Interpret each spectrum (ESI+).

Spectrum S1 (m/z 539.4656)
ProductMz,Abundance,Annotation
95.0865,12,
149.1327,14,C11H17+
237.2191,17,
285.2400,80,C17H33O3+
286.2477,29,
311.2554,100,C19H35O3+
312.2597,17,
521.4546,64,C33H61O4+ loss of H2O
522.4534,20,
539.4672,31,precursor
Call: Ion C33H63O5+, likely [M+H]+ of C33H62O5; structure open. Class: Glycerolipids. Estimated probability 0.97. Elutes at 10.5 min.

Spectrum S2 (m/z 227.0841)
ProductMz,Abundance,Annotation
98.0060,7,C4H4NS+
99.0107,7,
100.0231,4,
125.0288,12,C6H7NS+•
140.0516,100,C7H10NS+ loss of C3H5NO2
141.0549,12,
142.0514,4,
208.0794,10,
227.0835,16,precursor
Call: Ion C10H15N2O2S+, likely [M+H]+ of C10H14N2O2S; structure open. Class: Azoles. Estimated probability 0.98. Elutes at 2.9 min.
Structure candidates for C10H14N2O2S [M+H]+, most likely first: CCC(C)(NC(=O)C1CO1)c1nccs1 (in silico), p=0.10; something else, p=0.90

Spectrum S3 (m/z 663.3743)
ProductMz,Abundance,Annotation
95.0878,11,
134.0960,100,C9H12N+
210.1103,10,C9H14N4O2+•
270.1825,22,
295.1622,11,
298.1798,93,C19H24NO2+
299.1833,30,
454.2675,40,C26H36N3O4+
455.2703,10,
645.3591,16,C37H49N4O6+ loss of H2O
Call: Ion C37H51N4O7+, likely [M+H]+ of C37H50N4O7; structure open. Class: Carboxylic acids and derivatives. Estimated probability 0.97. Elutes at 3.9 min.
Structure candidates for C37H50N4O7 [M+H]+, most likely first: C#CCCCCC(C)C(=O)N(C)C(Cc1ccccc1)C(=O)NC(C)C(=O)N(C)C(C)C(=O)N(C)C(Cc1ccc(OC)cc1)C(=O)O (in silico), p=0.13; something else, p=0.87

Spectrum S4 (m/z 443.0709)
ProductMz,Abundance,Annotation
98.0057,9,C4H4NS+
122.9767,10,
140.0524,100,C7H10NS+
141.0532,8,
407.0998,12,
408.0980,7,
425.0639,10,
427.0564,7,
429.0503,7,
443.0715,64,precursor
Call: Ion C17H26Cl3N2O3S+, likely [M+H]+ of C17H25Cl3N2O3S; structure open. Estimated probability 0.94. Elutes at 3.2 min.

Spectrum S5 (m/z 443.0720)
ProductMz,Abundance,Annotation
98.0067,6,
122.9750,7,
125.0270,5,C3H9O3S+
140.0524,100,C7H10NS+
141.0549,12,
407.0938,10,C17H25Cl2N2O3S+ loss of HCl
409.0867,7,
425.0583,12,C17H24Cl3N2O2S+ loss of H2O
427.0563,9,
443.0709,58,precursor
Call: Ion C17H26Cl3N2O3S+, likely [M+H]+ of C17H25Cl3N2O3S; structure open. Class: Fatty Acyls. Estimated probability 0.98. Elutes at 3.3 min.

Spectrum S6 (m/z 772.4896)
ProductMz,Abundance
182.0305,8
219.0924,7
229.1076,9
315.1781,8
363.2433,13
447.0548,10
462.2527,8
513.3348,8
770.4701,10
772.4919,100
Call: Unassigned. Elutes at 6.2 min.

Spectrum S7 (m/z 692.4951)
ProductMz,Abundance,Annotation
95.0870,4,
140.0504,5,
222.1853,22,C14H24NO+
250.1787,100,C15H24NO2+
251.1824,12,
252.1843,5,
363.2631,53,C21H35N2O3+
364.2685,14,
603.4493,16,
604.4521,10,
Call: Ion C37H66N5O7+, likely [M+H]+ of C37H65N5O7; structure open. Class: Carboxylic acids and derivatives. Estimated probability 0.92. Elutes at 4.9 min.
Structure candidates for C37H65N5O7 [M+H]+, most likely first: C#CCCCCC(C)C(=O)N(C)C(C(=O)N(C)C(C(=O)NC(C(=O)N(C)C(C(=O)NC(C)C(=O)O)C(C)CC)C(C)CC)C(C)C)C(C)C (in silico), p=0.22; something else, p=0.78

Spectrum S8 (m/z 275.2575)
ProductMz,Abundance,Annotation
103.0766,5,
109.1010,4,C8H13+
139.1094,4,
159.1347,8,
163.1469,6,
173.1571,9,
257.2457,100,C16H33O2+ loss of H2O
258.2493,25,
273.0865,5,
275.2577,26,precursor
Call: The ion is C16H35O3+. This ion alone may not settle the call. Estimated probability 0.94. Elutes at 8.2 min.

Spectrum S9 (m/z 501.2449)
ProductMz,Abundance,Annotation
161.1246,13,
171.1100,23,
215.1401,13,C13H20NaO+
321.1813,53,C20H26NaO2+
381.2016,76,C22H30NaO4+
382.2053,22,
413.2253,21,
441.2227,73,C24H34NaO6+ loss of C2H4O2
442.2315,39,
501.2449,100,precursor
Call: The ion is C26H38NaO8+. Estimated probability 0.92. Elutes at 6.8 min.

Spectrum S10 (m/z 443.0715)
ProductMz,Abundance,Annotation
122.9758,10,C4H5Cl2+
140.0527,100,C7H10NS+
142.0482,7,
157.0799,28,
183.0583,17,C8H11N2OS+
237.1049,14,C12H17N2OS+
425.0604,19,C17H24Cl3N2O2S+ loss of H2O
426.0612,8,
427.0597,19,
443.0733,17,precursor
Call: Ion C17H26Cl3N2O3S+, likely [M+H]+ of C17H25Cl3N2O3S; structure open. Estimated probability 0.96. Elutes at 3.5 min.

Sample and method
Organism: Alcyonacea (coral)
Acquired on: maXis 4G
Preparation in this study: Extracts analysed on a maXis 4G Q-TOF mass spectrometer.
Sample: material: coral extract; method: maXis 4G, LC-MS/MS
Project: SIO coral
Keywords: coral
